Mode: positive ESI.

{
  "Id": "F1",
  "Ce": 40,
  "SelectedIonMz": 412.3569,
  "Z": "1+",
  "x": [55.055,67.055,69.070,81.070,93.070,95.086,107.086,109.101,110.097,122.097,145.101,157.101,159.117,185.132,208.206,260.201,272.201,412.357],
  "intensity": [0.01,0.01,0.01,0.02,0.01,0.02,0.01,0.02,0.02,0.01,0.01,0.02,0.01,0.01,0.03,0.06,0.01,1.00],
  "ann": ["C4H7+","C5H7+","C5H9+","C6H9+","C7H9+","C7H11+","C8H11+","C8H13+","C7H12N+","C8H12N+","C11H13+","C12H13+","C12H15+","C14H17+","C14H26N+","C17H26NO+ (loss of C11H20)","C18H26NO+ (loss of C10H20)","precursor"]
}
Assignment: Ion formula probably C28H46NO+. RT = 6.6 min

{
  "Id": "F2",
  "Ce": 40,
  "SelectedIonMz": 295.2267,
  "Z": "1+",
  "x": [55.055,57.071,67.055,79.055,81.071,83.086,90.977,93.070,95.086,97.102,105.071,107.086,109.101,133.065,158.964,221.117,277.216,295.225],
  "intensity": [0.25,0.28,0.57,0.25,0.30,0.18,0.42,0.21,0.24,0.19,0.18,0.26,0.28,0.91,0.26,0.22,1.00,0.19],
  "ann": ["C4H7+","C4H9+","C5H7+","C6H7+","C6H9+","C6H11+","","C7H9+","C7H11+","C7H13+ (loss of C11H18O3)","C8H9+ (loss of C10H22O3)","C8H11+ (loss of C10H20O3)","C8H13+ (loss of C10H18O3)","C9H9O+ (loss of C9H22O2)","","","C18H29O2+ (loss of H2O)","precursor"]
}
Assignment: Composition C18H31O3+; not identified further. RT = 6.7 min

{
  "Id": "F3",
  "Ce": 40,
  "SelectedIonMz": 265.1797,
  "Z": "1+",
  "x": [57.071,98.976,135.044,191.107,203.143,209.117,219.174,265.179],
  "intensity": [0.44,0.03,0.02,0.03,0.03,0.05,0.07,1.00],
  "ann": ["C4H9+","","C8H7O2+ (loss of C8H18O)","C12H15O2+ (loss of C4H10O)","C14H19O+ (loss of C2H6O2)","C12H17O3+ (loss of C4H8)","C15H23O+ (loss of CH2O2)","precursor"]
}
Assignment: Composition C16H25O3+; not identified further. RT = 6.8 min

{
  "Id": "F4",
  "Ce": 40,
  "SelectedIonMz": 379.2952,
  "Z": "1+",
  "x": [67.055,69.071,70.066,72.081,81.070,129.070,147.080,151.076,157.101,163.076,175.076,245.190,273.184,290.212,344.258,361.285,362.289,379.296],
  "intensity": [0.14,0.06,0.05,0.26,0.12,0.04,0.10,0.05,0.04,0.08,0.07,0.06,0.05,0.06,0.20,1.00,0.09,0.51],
  "ann": ["C5H7+","C5H9+","C4H8N+","C4H10N+","C6H9+","C10H9+","C10H11O+","C9H11O2+","C12H13+","C10H11O2+","C11H11O2+","C17H25O+ (loss of C5H14N2O2)","","C18H28NO2+ (loss of C4H11NO)","C22H34NO2+ (loss of H2O + NH3)","C22H37N2O2+ (loss of H2O)","","precursor"]
}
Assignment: Ion formula probably C22H39N2O3+. RT = 6.6 min

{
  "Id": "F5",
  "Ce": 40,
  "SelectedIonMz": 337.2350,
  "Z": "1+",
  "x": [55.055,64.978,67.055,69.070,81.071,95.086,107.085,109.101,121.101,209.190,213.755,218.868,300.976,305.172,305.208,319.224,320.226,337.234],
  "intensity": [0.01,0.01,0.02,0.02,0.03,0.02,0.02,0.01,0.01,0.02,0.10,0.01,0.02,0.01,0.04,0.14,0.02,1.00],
  "ann": ["C4H7+","","C5H7+","C5H9+","C6H9+","C7H11+","C8H11+","C8H13+","C9H13+","C14H25O+ (loss of C4H9NaO3)","","","","","","C18H32NaO3+ (loss of H2O)","","precursor"]
}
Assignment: C18H34NaO4+; most likely C18H34O4 as [M+Na]+. No structure assigned. RT = 6.6 min

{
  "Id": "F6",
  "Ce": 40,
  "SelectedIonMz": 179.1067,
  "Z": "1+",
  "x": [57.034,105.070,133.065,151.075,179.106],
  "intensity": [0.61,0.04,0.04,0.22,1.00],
  "ann": ["C3H5O+ (loss of C8H10O)","C8H9+ (loss of C3H6O2)","C9H9O+ (loss of C2H6O)","C9H11O2+ (loss of C2H4)","precursor"]
}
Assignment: C11H15O2+; most likely C11H14O2 as [M+H]+. No structure assigned. RT = 6.5 min

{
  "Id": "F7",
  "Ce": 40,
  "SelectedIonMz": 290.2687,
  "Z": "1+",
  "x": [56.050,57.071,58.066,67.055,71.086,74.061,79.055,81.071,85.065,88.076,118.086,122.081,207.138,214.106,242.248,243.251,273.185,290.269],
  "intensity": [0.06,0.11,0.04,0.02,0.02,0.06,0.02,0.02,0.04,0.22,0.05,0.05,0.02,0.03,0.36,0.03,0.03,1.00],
  "ann": ["C3H6N+","C4H9+","C3H8N+","C5H7+","C5H11+","C3H8NO+","C6H7+","C6H9+","C5H9O+","C4H10NO+","C5H12NO2+ (loss of C11H24O)","C4H12NO3+ (loss of C12H24)","","","C15H32NO+ (loss of CH4O2)","","","precursor"]
}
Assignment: Composition C16H36NO3+; not identified further. RT = 6.7 min

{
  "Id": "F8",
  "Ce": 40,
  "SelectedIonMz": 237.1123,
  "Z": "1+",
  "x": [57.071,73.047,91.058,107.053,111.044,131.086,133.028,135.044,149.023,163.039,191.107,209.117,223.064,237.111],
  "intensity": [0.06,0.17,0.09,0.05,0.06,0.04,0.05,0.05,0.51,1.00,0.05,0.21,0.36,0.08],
  "ann": ["C4H9+ (loss of C9H8O4)","","","","C6H7O2+ (loss of C7H10O2)","C10H11+ (loss of C3H6O4)","C8H5O2+ (loss of C5H12O2)","C8H7O2+ (loss of C5H10O2)","C8H5O3+ (loss of C5H12O)","C9H7O3+ (loss of C4H10O)","C12H15O2+ (loss of CH2O2)","C12H17O3+ (loss of CO)","","precursor"]
}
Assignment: C13H17O4+; most likely C13H16O4 as [M+H]+. No structure assigned. RT = 6.6 min

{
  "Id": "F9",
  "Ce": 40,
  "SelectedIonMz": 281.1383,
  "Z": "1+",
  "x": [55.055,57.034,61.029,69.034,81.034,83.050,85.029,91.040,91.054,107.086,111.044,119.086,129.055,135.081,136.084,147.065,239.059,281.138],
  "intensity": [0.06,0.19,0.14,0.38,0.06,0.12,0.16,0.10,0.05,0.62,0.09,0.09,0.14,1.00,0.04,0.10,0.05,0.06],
  "ann": ["C4H7+","C3H5O+","C2H5O2+","C4H5O+","C5H5O+","C5H7O+ (loss of C10H14O4)","C4H5O2+ (loss of C11H16O3)","C3H7O3+ (loss of C12H14O2)","C7H7+ (loss of C8H14O5)","C8H11+ (loss of C7H10O5)","C6H7O2+ (loss of C9H14O3)","C9H11+ (loss of C6H10O5)","C6H9O3+ (loss of C9H12O2)","C9H11O+ (loss of C6H10O4)","","C6H11O4+ (loss of C9H10O)","","precursor"]
}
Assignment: Composition C15H21O5+; not identified further. RT = 6.7 min.
Possible structures for C15H22O6 [M+H-H2O]+ (probability): Cc1ccc(C2OC(CO)C(O)C(C(O)CO)O2)cc1C 0.27 | Cc1ccc(C2OCC(O)C(C(O)C(O)CO)O2)cc1C 0.09 | Cc1ccc(C2OCC(O)C(C(O)C(O)CO)O2)c(C)c1 0.07 | something else 0.57

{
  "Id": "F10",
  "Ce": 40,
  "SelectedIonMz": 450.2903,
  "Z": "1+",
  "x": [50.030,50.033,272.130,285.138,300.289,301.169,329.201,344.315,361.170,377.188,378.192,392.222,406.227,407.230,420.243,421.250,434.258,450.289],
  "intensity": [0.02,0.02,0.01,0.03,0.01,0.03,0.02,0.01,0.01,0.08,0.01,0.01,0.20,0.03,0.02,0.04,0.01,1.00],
  "ann": ["","","","C20H17N2+ (loss of C11H19N)","","","C23H25N2+ (loss of C8H11N)","","","","","","C28H28N3+ (loss of C3H8)","","C29H30N3+ (loss of C2H6)","","C30H32N3+ (loss of CH4)","precursor"]
}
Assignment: Composition C31H36N3+; not identified further. RT = 6.6 min

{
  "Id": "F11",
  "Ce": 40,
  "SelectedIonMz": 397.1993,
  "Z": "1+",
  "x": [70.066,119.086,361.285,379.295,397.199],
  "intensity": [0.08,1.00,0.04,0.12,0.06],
  "ann": ["","C9H11+","","","precursor"]
}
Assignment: Composition C24H29O5+; not identified further. RT = 6.8 min.
Possible structures for C24H30O6 [M+H-H2O]+ (probability): Dimethyldibenzylidene sorbitol, Cc1ccc(C2OC3COC(c4ccc(C)c(C)c4)OC3C(C(O)CO)O2)cc1C 0.21 | Cc1ccc(C)c(C2OC3COC(c4cc(C)ccc4C)OC3C(C(O)CO)O2)c1 0.07 | something else 0.72

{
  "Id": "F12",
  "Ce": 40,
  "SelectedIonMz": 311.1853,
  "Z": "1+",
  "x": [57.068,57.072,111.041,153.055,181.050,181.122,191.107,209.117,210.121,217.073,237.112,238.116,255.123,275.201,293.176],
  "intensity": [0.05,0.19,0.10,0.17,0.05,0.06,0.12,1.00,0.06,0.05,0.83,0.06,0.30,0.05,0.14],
  "ann": ["","","","C8H9O3+ (loss of C9H18O2)","C9H9O4+ (loss of C8H18O)","C11H17O2+ (loss of C6H10O3)","C12H15O2+ (loss of C5H12O3)","C12H17O3+ (loss of C5H10O2)","","","C13H17O4+ (loss of C4H10O)","","C13H19O5+ (loss of C4H8)","","C17H25O4+ (loss of H2O)"]
}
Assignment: C17H27O5+; most likely C17H26O5 as [M+H]+. No structure assigned. RT = 6.6 min

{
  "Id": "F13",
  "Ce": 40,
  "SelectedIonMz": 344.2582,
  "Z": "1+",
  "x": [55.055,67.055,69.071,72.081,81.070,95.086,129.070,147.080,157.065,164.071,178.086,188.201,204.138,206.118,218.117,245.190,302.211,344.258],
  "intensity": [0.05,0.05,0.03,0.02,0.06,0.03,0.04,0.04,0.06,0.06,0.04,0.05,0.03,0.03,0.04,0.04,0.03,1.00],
  "ann": ["C4H7+","C5H7+","C5H9+","C4H10N+","C6H9+","C7H11+","C10H9+","C10H11O+ (loss of C12H23NO)","C11H9O+ (loss of C11H25NO)","C9H10NO2+ (loss of C13H24)","C10H12NO2+ (loss of C12H22)","C11H26NO+ (loss of C11H8O)","C13H18NO+ (loss of C9H16O)","C12H16NO2+ (loss of C10H18)","C13H16NO2+ (loss of C9H18)","C17H25O+ (loss of C5H9NO)","C19H28NO2+ (loss of C3H6)","precursor"]
}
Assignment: Ion formula probably C22H34NO2+. RT = 6.6 min

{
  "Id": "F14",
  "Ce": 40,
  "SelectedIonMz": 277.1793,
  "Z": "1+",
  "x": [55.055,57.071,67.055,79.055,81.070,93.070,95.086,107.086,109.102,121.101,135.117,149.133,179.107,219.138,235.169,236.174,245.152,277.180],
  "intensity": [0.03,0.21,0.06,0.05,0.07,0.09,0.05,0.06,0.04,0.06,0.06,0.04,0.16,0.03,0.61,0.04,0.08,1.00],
  "ann": ["C4H7+","C4H9+","C5H7+","C6H7+ (loss of C11H18O3)","C6H9+ (loss of C11H16O3)","C7H9+ (loss of C10H16O3)","C7H11+ (loss of C10H14O3)","C8H11+ (loss of C9H14O3)","C8H13+ (loss of C9H12O3)","C9H13+ (loss of C8H12O3)","C10H15+ (loss of C7H10O3)","C11H17+ (loss of C6H8O3)","C11H15O2+ (loss of C6H10O)","C14H19O2+ (loss of C3H6O)","C15H23O2+ (loss of C2H2O)","","","precursor"]
}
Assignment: Composition C17H25O3+; not identified further. RT = 6.6 min

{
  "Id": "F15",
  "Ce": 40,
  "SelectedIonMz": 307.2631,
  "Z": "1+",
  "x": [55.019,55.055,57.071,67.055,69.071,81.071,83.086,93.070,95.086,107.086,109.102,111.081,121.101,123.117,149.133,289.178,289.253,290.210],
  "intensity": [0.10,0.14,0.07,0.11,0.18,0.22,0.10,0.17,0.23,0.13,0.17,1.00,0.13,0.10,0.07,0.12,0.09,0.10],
  "ann": ["C3H3O+","C4H7+","C4H9+","C5H7+","C5H9+","C6H9+","C6H11+","C7H9+","C7H11+","C8H11+","C8H13+ (loss of C12H22O2)","C7H11O+ (loss of C13H24O)","C9H13+ (loss of C11H22O2)","C9H15+ (loss of C11H20O2)","C11H17+ (loss of C9H18O2)","","C20H33O+ (loss of H2O)",""]
}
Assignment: Composition C20H35O2+; not identified further. RT = 6.6 min

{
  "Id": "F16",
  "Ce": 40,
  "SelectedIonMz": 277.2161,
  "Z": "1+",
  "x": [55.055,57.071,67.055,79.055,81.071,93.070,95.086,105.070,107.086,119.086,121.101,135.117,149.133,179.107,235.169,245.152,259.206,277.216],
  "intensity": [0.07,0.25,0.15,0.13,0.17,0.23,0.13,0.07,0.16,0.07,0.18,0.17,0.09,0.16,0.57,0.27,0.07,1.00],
  "ann": ["C4H7+","C4H9+","C5H7+","C6H7+ (loss of C12H22O2)","C6H9+ (loss of C12H20O2)","C7H9+ (loss of C11H20O2)","C7H11+ (loss of C11H18O2)","C8H9+ (loss of C10H20O2)","C8H11+ (loss of C10H18O2)","C9H11+ (loss of C9H18O2)","C9H13+ (loss of C9H16O2)","C10H15+ (loss of C8H14O2)","C11H17+ (loss of C7H12O2)","C11H15O2+ (loss of C7H14)","C15H23O2+ (loss of C3H6)","","C18H27O+ (loss of H2O)","precursor"]
}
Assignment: Composition C18H29O2+; not identified further. RT = 6.6 min

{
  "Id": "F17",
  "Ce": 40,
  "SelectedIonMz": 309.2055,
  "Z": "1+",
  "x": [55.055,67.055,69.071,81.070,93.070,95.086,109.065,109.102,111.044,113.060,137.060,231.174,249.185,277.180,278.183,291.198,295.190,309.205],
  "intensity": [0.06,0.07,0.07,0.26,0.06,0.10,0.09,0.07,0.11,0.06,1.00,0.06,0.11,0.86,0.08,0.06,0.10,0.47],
  "ann": ["C4H7+","C5H7+","C5H9+","C6H9+","C7H9+","C7H11+","C7H9O+","C8H13+","C6H7O2+ (loss of C12H22O2)","C6H9O2+ (loss of C12H20O2)","C8H9O2+ (loss of C10H20O2)","C16H23O+ (loss of C2H6O3)","C16H25O2+ (loss of C2H4O2)","C17H25O3+ (loss of CH4O)","","","","precursor"]
}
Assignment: C18H29O4+; most likely C18H28O4 as [M+H]+. No structure assigned. RT = 6.5 min

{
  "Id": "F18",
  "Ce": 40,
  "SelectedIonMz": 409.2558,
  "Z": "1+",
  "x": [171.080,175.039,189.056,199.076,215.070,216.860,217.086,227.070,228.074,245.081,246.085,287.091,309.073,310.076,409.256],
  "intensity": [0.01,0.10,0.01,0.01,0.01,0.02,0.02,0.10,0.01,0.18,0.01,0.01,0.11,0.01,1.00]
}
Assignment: No confident match or formula. RT = 6.8 min

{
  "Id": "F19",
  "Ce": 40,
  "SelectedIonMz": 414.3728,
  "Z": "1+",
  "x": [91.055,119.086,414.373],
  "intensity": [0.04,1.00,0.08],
  "ann": ["C7H7+","C9H11+","precursor"]
}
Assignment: Ion formula probably C28H48NO+. RT = 6.8 min

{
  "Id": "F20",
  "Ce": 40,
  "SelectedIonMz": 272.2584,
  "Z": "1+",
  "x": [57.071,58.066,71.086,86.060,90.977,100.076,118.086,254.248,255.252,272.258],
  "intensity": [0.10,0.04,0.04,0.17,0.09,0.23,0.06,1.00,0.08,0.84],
  "ann": ["C4H9+","C3H8N+","C5H11+","C4H8NO+ (loss of C12H26O)","","C5H10NO+ (loss of C11H24O)","C5H12NO2+ (loss of C11H22)","C16H32NO+ (loss of H2O)","","precursor"]
}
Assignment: C16H34NO2+; most likely C16H33NO2 as [M+H]+. No structure assigned. RT = 6.7 min.
Possible structures for C16H33NO2 [M+H]+ (probability): CCCCCCCCCCCCN1CCOC(O)C1 (in silico) 0.11 | something else 0.89

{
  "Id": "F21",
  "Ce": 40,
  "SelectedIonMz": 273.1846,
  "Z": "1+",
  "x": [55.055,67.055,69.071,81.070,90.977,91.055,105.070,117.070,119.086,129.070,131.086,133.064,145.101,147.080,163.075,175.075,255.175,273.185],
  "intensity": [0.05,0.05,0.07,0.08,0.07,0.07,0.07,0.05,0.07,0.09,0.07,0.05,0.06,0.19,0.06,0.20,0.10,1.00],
  "ann": ["C4H7+","C5H7+","C5H9+","C6H9+ (loss of C12H16O2)","","C7H7+ (loss of C11H18O2)","C8H9+ (loss of C10H16O2)","C9H9+ (loss of C9H16O2)","C9H11+ (loss of C9H14O2)","C10H9+ (loss of C8H16O2)","C10H11+ (loss of C8H14O2)","C9H9O+ (loss of C9H16O)","C11H13+ (loss of C7H12O2)","C10H11O+ (loss of C8H14O)","C10H11O2+ (loss of C8H14)","C11H11O2+ (loss of C7H14)","C18H23O+ (loss of H2O)","precursor"]
}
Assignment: Composition C18H25O2+; not identified further. RT = 6.5 min

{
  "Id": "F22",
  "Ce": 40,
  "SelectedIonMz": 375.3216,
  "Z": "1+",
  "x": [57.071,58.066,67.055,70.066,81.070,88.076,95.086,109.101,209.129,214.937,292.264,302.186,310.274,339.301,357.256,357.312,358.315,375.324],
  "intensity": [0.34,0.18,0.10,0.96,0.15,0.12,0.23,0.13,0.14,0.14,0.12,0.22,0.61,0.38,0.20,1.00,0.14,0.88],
  "ann": ["C4H9+","C3H8N+","C5H7+","C4H8N+","C6H9+","C4H10NO+","C7H11+","C8H13+","","","C19H34NO+ (loss of CH9NO3)","","C19H36NO2+ (loss of CH7NO2)","C20H39N2O2+ (loss of 2 H2O)","","C20H41N2O3+ (loss of H2O)","","precursor"]
}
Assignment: Ion formula probably C20H43N2O4+. RT = 6.6 min

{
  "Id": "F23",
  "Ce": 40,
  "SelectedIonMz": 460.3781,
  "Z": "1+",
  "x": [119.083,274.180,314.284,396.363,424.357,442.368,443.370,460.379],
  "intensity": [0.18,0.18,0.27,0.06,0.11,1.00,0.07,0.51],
  "ann": ["","C17H24NO2+ (loss of C12H26O)","C22H36N+ (loss of C7H14O3)","C28H46N+ (loss of CH2O2 + H2O)","C29H46NO+ (loss of 2 H2O)","C29H48NO2+ (loss of H2O)","","precursor"]
}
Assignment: C29H50NO3+; most likely C29H49NO3 as [M+H]+. No structure assigned. RT = 6.7 min

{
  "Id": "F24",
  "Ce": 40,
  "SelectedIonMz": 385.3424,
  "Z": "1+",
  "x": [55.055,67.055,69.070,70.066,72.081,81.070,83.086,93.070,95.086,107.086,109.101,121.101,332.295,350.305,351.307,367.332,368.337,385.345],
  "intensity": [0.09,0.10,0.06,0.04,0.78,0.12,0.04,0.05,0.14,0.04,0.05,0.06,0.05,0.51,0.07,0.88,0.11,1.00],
  "ann": ["C4H7+","C5H7+","C5H9+","C4H8N+","C4H10N+","C6H9+","C6H11+","C7H9+","C7H11+","C8H11+","C8H13+","C9H13+","C22H38NO+ (loss of 2 H2O + NH3)","C22H40NO2+ (loss of H2O + NH3)","","C22H43N2O2+ (loss of H2O)","","precursor"]
}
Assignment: C22H45N2O3+; most likely C22H44N2O3 as [M+H]+. No structure assigned. RT = 6.7 min

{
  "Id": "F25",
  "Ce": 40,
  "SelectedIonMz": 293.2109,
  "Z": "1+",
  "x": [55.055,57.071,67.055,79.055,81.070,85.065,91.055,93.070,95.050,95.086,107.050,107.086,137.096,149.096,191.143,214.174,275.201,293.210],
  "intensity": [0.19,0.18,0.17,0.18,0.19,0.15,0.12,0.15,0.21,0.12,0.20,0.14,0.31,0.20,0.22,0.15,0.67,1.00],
  "ann": ["C4H7+","C4H9+","C5H7+","C6H7+","C6H9+","C5H9O+","C7H7+","C7H9+","C6H7O+ (loss of C12H22O2)","C7H11+ (loss of C11H18O3)","C7H7O+ (loss of C11H22O2)","C8H11+ (loss of C10H18O3)","C9H13O+ (loss of C9H16O2)","C10H13O+ (loss of C8H16O2)","C13H19O+ (loss of C5H10O2)","","C18H27O2+ (loss of H2O)","precursor"]
}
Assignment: Composition C18H29O3+; not identified further. RT = 6.6 min

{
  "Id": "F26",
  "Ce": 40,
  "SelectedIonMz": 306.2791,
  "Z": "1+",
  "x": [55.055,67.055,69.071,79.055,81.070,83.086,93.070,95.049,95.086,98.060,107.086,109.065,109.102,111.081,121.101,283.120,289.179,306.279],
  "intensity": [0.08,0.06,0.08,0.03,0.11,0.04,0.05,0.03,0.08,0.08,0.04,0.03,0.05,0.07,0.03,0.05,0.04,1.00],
  "ann": ["C4H7+","C5H7+","C5H9+","C6H7+","C6H9+","C6H11+","C7H9+","C6H7O+","C7H11+","C5H8NO+","C8H11+ (loss of C12H25NO)","C7H9O+ (loss of C13H27N)","C8H13+ (loss of C12H23NO)","C7H11O+ (loss of C13H25N)","C9H13+ (loss of C11H23NO)","","","precursor"]
}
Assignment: Composition C20H36NO+; not identified further. RT = 6.5 min

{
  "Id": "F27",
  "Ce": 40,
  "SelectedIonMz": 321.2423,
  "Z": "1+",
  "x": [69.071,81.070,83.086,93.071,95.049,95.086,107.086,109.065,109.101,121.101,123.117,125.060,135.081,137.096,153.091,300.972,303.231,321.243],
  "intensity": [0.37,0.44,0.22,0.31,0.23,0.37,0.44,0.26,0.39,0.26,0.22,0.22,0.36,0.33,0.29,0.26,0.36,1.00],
  "ann": ["C5H9+","C6H9+","C6H11+","C7H9+","C6H7O+","C7H11+","C8H11+","C7H9O+","C8H13+","C9H13+","C9H15+ (loss of C11H18O3)","C7H9O2+ (loss of C13H24O)","C9H11O+ (loss of C11H22O2)","C9H13O+ (loss of C11H20O2)","C9H13O2+ (loss of C11H20O)","","","precursor"]
}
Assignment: Composition C20H33O3+; not identified further. RT = 6.5 min

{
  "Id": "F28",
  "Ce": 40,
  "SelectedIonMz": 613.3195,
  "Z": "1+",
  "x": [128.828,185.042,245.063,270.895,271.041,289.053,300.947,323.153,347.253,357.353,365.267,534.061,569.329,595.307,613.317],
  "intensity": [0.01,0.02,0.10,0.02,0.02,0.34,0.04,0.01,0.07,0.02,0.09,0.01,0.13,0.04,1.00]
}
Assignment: Unknown. RT = 6.6 min

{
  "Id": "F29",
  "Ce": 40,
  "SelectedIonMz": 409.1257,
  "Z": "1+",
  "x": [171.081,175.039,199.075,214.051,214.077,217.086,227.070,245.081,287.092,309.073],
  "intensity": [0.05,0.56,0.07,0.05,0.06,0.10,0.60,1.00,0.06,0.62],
  "ann": ["C12H11O+","C10H7O3+","C13H11O2+","","","C13H13O3+ (loss of C8H9NaO4)","C14H11O3+ (loss of C7H11NaO4)","C14H13O4+ (loss of C7H9NaO3)","C16H15O5+ (*C1c2c(ccc3ccc(=O)oc23)OC(C)(C)C1OC(C)=O)","C16H14NaO5+ (loss of C5H8O2)"]
}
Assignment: Putatively (9-acetyloxy-8,8-dimethyl-2-oxo-9,10-dihydropyrano[2,3-f]chromen-10-yl) (Z)-2-methylbut-2-enoate (C21H22O7, [M+Na]+): CC=C(C)C(=O)OC1c2c(ccc3ccc(=O)oc23)OC(C)(C)C1OC(C)=O. RT = 6.7 min

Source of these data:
Sample origin: Triticum aestivum
Mass spectrometer: Thermo Q Exactive HF-X Orbitrap
This injection: extract: 80% methanol; material: grain; strain: Zhoumai 22; method: positive polarity, C18; cultivar: ZM22; sample source: wheat grains
Data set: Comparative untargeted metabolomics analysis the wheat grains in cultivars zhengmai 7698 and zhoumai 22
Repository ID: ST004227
